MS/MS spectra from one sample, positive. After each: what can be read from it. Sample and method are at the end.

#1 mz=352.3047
	57.073,1
	71.088,2
	74.098,4
	85.102,3
	89.061,9
	133.086,8
	151.095,1
	177.112,5
	185.192,1
	195.122,16 [C8H19O5+ (loss of C10H23N)]
	229.214,2
	279.096,1
	292.166,2
	334.221,1
	335.280,100 [C18H39O5+ (loss of NH3)]
	352.308,25 [C18H42NO5+ (precursor)]
Ion C18H42NO5+, likely [M+NH4]+ of C18H38O5; structure open. Likely class: Organooxygen compounds. RT = 73 s.
Ranked candidates for C18H38O5 [M+NH4]+: 2-[2-[2-(2-decoxyethoxy)ethoxy]ethoxy]ethanol, CCCCCCCCCCOCCOCCOCCOCCO 49%; 2-[2-[2-[2-(8-methylnonoxy)ethoxy]ethoxy]ethoxy]ethanol, CC(C)CCCCCCCOCCOCCOCCOCCO 4%; something else 47%

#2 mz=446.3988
	57.073,1
	81.077,1
	97.098,1
	137.097,2
	163.113,2
	165.091,100 [C10H13O2+]
	166.097,1
	173.103,1
	179.106,3
	187.118,2
	205.121,3
	279.271,2
	428.376,2
	428.389,2
	429.327,1
	429.372,51 [C29H49O2+ (loss of NH3)]
Ion formula probably C29H52NO2+. RT = 333 s

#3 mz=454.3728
	57.073,2
	71.088,1
	89.061,7 [C4H9O2+]
	133.087,9 [C6H13O3+]
	155.180,1
	177.112,6 [C8H17O4+]
	199.206,2
	221.138,1
	243.233,4 [C15H31O2+]
	283.176,13 [C12H27O7+ (loss of C11H25N)]
	287.261,3
	349.295,1
	393.314,1
	413.260,1
	419.339,1
	437.349,87 [C23H49O7+ (loss of NH3)]
	454.374,100 [C23H52NO7+ (precursor)]
Ion C23H52NO7+, likely [M+NH4]+ of C23H48O7; structure open. Likely class: Organooxygen compounds. RT = 84 s.
Ranked candidates for C23H48O7 [M+NH4]+: CCCCCCCCCCCOCCOCCOCCOCCOCCOCCO 39%; CCCCCCCCCC(C)OCCOCCOCCOCCOCCOCCO (in silico) 3%; something else 58%

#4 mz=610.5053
	184.074,3
	185.118,3
	277.217,4 [C18H29O2+]
	279.232,9 [C18H31O2+]
	293.246,2
	355.083,3
	387.323,2
	389.345,6
	391.356,3
	393.312,2
	401.340,4
	403.357,6 [C27H47O2+]
	411.335,2
	415.347,3
	417.329,2
	419.351,3
	427.357,2
	433.325,2
	435.340,8
	445.350,2
	447.345,4
	461.376,2
	463.336,3
	479.368,2
	521.433,3
	522.358,3
	523.359,10
	539.441,9
	551.260,3
	557.455,46 [C36H61O4+ (loss of 2 H2O + NH3)]
	573.629,2
	574.354,2
	575.467,100 [C36H63O5+ (loss of H2O + NH3)]
	593.361,2
	593.477,70 [C36H65O6+ (loss of NH3)]
	610.498,48 [C36H68NO6+ (precursor)]
Ion C36H68NO6+, likely [M+NH4]+ of C36H64O6; structure open. RT = 105 s

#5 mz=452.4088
	81.073,2
	89.059,2
	95.088,2
	107.084,2
	119.086,2
	121.102,2
	133.089,5
	135.116,2
	137.134,1
	149.136,1
	151.111,2
	153.125,2
	157.100,2
	163.146,1
	165.171,1
	171.119,1
	175.150,1
	185.115,3
	239.145,8
	263.230,2
	265.250,2
	275.275,3
	289.276,1
	291.228,3
	293.247,2
	305.252,2
	319.260,2
	347.288,4
	371.320,2
	392.173,1
	399.367,5
	417.372,100 [C28H49O2+ (loss of H2O + NH3)]
	435.381,75 [C28H51O3+ (loss of NH3)]
	452.410,23 [C28H54NO3+ (precursor)]
Ion formula probably C28H54NO3+. RT = 235 s

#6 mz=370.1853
	57.071,2
	71.086,2
	85.102,2
	89.060,3
	93.067,1
	115.054,2
	119.088,3
	121.066,11 [C8H9O+]
	129.068,1
	133.065,2
	133.086,5
	139.071,1
	141.068,6
	142.077,28
	148.089,2
	149.094,2
	155.085,3
	157.101,100 [C12H13+]
	165.092,15 [C10H13O2+]
	185.133,3
	189.125,2
	203.104,10
	203.142,12 [C14H19O+ (loss of C8H9NOS)]
	209.116,3
	217.120,3
	219.174,70 [C15H23O+ (loss of C7H5NOS)]
	227.127,75
	335.289,1
	352.236,2
	353.269,10
	353.344,1
	370.188,20 [C22H28NO2S+ (precursor)]
Composition C22H28NO2S+; not identified further. Likely class: Benzothiazoles. RT = 92 s

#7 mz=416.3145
	57.074,1
	74.098,1
	88.077,2
	88.115,12
	95.050,1
	107.050,6 [C7H7O+]
	119.084,1
	133.066,4
	135.080,72 [C9H11O+]
	147.115,10
	149.099,3
	161.138,3
	175.110,3
	191.142,38
	193.123,20 [C12H17O2+]
	199.073,1
	247.206,18 [C17H27O+ (loss of C9H15NO2)]
	249.185,12 [C16H25O2+ (loss of C10H17NO)]
	283.164,5
	287.163,46 [C18H23O3+ (loss of C8H19N)]
	293.969,1
	299.165,10
	305.248,2
	329.214,1
	339.228,7
	343.128,1
	343.227,66 [C22H31O3+ (loss of C4H11N)]
	381.196,3
	381.296,3
	381.318,4
	399.198,3
	399.251,25
	399.280,2
	399.324,7
	399.348,3
	416.315,100 [C26H42NO3+ (precursor)]
Composition C26H42NO3+; not identified further. Likely class: Benzene and substituted derivatives. RT = 256 s.
Ranked candidates for C26H38O3 [M+NH4]+: CC(C)(C)c1ccc(OCCCOCCCOc2ccc(C(C)(C)C)cc2)cc1 (in silico) 11%; something else 89%

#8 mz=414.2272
	69.036,1
	83.050,1
	85.030,1
	91.055,2
	95.050,2
	102.129,2
	107.086,6 [C8H11+]
	111.045,2
	117.071,1
	119.086,91 [C9H11+]
	129.054,4 [C6H9O3+]
	133.065,8 [C9H9O+]
	133.101,1
	135.081,20 [C9H11O+]
	145.102,1
	149.097,1
	157.102,2
	159.116,3
	171.118,2
	173.098,1
	187.111,2
	199.112,3
	207.101,4
	217.122,4
	247.134,5 [C15H19O3+ (loss of C9H13NO2)]
	263.128,44 [C15H19O4+ (loss of C9H13NO)]
	397.202,100 [C24H29O5+ (loss of NH3)]
	414.229,44 [C24H32NO5+ (precursor)]
Ion C24H32NO5+, likely [M+NH4]+ of C24H28O5; structure open. RT = 56 s

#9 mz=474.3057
	119.086,1
	125.097,1
	171.102,4 [C9H15O3+]
	221.154,1
	239.164,1
	257.175,14 [C14H25O4+]
	325.237,1
	343.248,4
	433.122,1
	457.280,100 [C24H41O8+ (loss of NH3)]
	474.304,35 [C24H44NO8+ (precursor)]
Best formula C24H40O8 as [M+NH4]+; not identified further. RT = 69 s

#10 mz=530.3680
	125.096,1
	171.102,4 [C9H15O3+]
	221.155,1
	239.164,2
	257.175,5 [C14H25O4+]
	389.306,1
	409.261,2
	427.270,11 [C23H39O7+ (loss of C5H13NO)]
	513.343,100 [C28H49O8+ (loss of NH3)]
	530.369,37 [C28H52NO8+ (precursor)]
Ion C28H52NO8+, likely [M+NH4]+ of C28H48O8; structure open. RT = 110 s.
Ranked candidates for C28H48O8 [M+NH4]+: CC1(C)COC(=O)CCCCCCCC(=O)OCC(C)(C)COC(=O)CCCCCCCC(=O)OC1 (in silico) 14%; something else 86%

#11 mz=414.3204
	71.087,3
	85.103,2
	88.114,2
	89.061,5
	121.065,13 [C8H9O+]
	133.086,5
	147.082,2
	165.091,13 [C10H13O2+]
	177.112,3
	183.103,2
	209.118,6 [C12H17O3+]
	227.129,1
	247.204,3
	271.155,91 [C14H23O5+ (loss of C9H21N)]
	291.233,5
	294.183,3
	361.317,2
	379.323,2
	397.207,2
	397.296,100 [C23H41O5+ (loss of NH3)]
	414.322,74 [C23H44NO5+ (precursor)]
Composition C23H44NO5+; not identified further. RT = 95 s

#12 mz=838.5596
	184.074,3
	337.276,3
	339.290,100 [C21H39O3+]
	385.275,31 [C25H37O3+]
	387.291,10 [C25H39O3+]
	649.505,2
	649.548,1
	785.490,2
	785.525,4
	803.521,20 [C46H76O9P+ (loss of H2O + NH3)]
	803.558,1
	821.486,1
	821.540,24
	835.799,3
	838.549,49
Ion formula probably C46H81NO10P+. RT = 304 s

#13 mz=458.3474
	71.087,1
	85.103,2
	89.060,4
	119.087,1
	121.065,8 [C8H9O+]
	133.086,7
	135.083,1
	147.080,1
	165.091,7 [C10H13O2+]
	177.114,2
	191.105,1
	209.117,4 [C12H17O3+]
	227.130,2
	247.206,6 [C17H27O+]
	271.154,2
	291.233,8
	315.181,53 [C16H27O6+ (loss of C9H21N)]
	335.257,1
	395.351,1
	400.345,2
	441.232,2
	441.322,85 [C25H45O6+ (loss of NH3)]
	458.350,100 [C25H48NO6+ (precursor)]
Ion C25H48NO6+, likely [M+NH4]+ of C25H44O6; structure open. Likely class: Benzene and substituted derivatives. RT = 95 s.
Ranked candidates for C25H44O6 [M+NH4]+: CCCCCCC(C)(C)c1ccc(OCCOCCOCCOCCOCCO)cc1 50%; CCCCCCCCCc1ccc(OCCOCCOCCOCCOCCO)cc1 6%; CCC(C)CCC(CC)c1ccc(OCCOCCOCCOCCOCCO)cc1 4%; CCCCCC(C)(CC)c1ccc(OCCOCCOCCOCCOCCO)cc1 4%; something else 36%

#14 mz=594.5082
	88.115,2
	123.116,2
	137.140,2
	163.151,2
	177.165,2
	209.152,3
	217.192,2
	263.189,2
	265.217,5 [C17H29O2+]
	277.221,2
	279.233,10 [C18H31O2+]
	291.232,2
	293.247,3
	297.244,3
	319.265,2
	333.273,1
	391.359,3
	403.355,3
	405.375,18 [C27H49O2+ (loss of C9H19NO3)]
	411.363,2
	417.373,4 [C28H49O2+ (loss of C8H19NO3)]
	419.400,2
	435.340,5
	435.359,3
	443.390,2
	447.342,2
	463.376,4
	477.408,3
	505.438,3
	513.465,3
	523.453,12 [C36H59O2+ (loss of H9NO3)]
	541.461,26 [C36H61O3+ (loss of 2 H2O + NH3)]
	553.248,3
	559.471,100 [C36H63O4+ (loss of H2O + NH3)]
	577.482,76 [C36H65O5+ (loss of NH3)]
	594.506,30 [C36H68NO5+ (precursor)]
Ion C36H68NO5+, likely [M+NH4]+ of C36H64O5; structure open. RT = 208 s

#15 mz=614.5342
	95.085,2
	97.102,3
	111.116,2
	125.132,3
	147.117,2
	149.132,2
	151.112,2
	161.133,2
	163.148,2
	165.128,2
	175.148,2
	179.142,4
	185.118,2
	189.162,2
	193.157,3
	207.176,2
	211.166,2
	221.226,2
	225.188,2
	245.227,16 [C18H29+]
	263.237,31 [C18H31O+]
	281.248,100 [C18H33O2+]
	299.259,33 [C18H35O3+]
	317.269,72 [C18H37O4+]
	377.380,2
	407.388,2
	419.352,2
	423.384,2
	429.230,3
	543.483,2
	554.272,2
	555.176,2
	561.487,16 [C36H65O4+ (loss of 2 H2O + NH3)]
	579.497,41 [C36H67O5+ (loss of H2O + NH3)]
	597.510,34 [C36H69O6+ (loss of NH3)]
	614.538,37 [C36H72NO6+ (precursor)]
Ion C36H72NO6+, likely [M+NH4]+ of C36H68O6; structure open. RT = 170 s

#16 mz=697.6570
	184.071,3
	338.209,1
	360.323,100 [C22H43NNaO+]
	514.455,5
	521.140,3
	582.542,1
	594.161,5
	594.187,4
	637.387,5
	638.156,26
	638.433,13
	638.465,1
	656.168,1
Composition C44H86N2NaO2+; not identified further. Another ion of the same compound would help confirm this. RT = 273 s

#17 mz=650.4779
	88.112,23 [C5H14N+]
	100.113,1 [C6H14N+]
	184.073,13 [C5H15NO4P+]
	185.080,4
	260.128,4 [C15H18NO3+]
	395.313,2
	563.389,5
	632.171,11
	633.298,3
	633.502,17
	650.484,100 [C34H69NO8P+ (precursor)]
Lipid: PC 26:0 (C34H68NO8P, [M+H]+). RT = 237 s

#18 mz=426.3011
	83.089,2
	85.029,21 [C4H5O2+]
	89.061,2
	121.103,3
	133.087,3
	144.103,3
	147.118,3
	175.113,4
	239.150,3
	240.153,5
	241.143,3
	241.156,5
	247.240,3
	265.254,3
	283.170,86 [C19H23O2+ (loss of C8H17NO)]
	297.209,3
	311.219,2
	318.194,4
	339.232,100 [C23H31O2+ (loss of C4H9NO)]
	367.192,5
	367.286,8
	373.313,2
	391.315,2
	409.337,7
	426.301,22 [C27H40NO3+ (precursor)]
Composition C27H40NO3+; not identified further. RT = 99 s

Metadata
Organism: Homo sapiens
Material: postmortem serum
Clinical group: Sudden Infant Death Syndrome
Method: positive mode
Title: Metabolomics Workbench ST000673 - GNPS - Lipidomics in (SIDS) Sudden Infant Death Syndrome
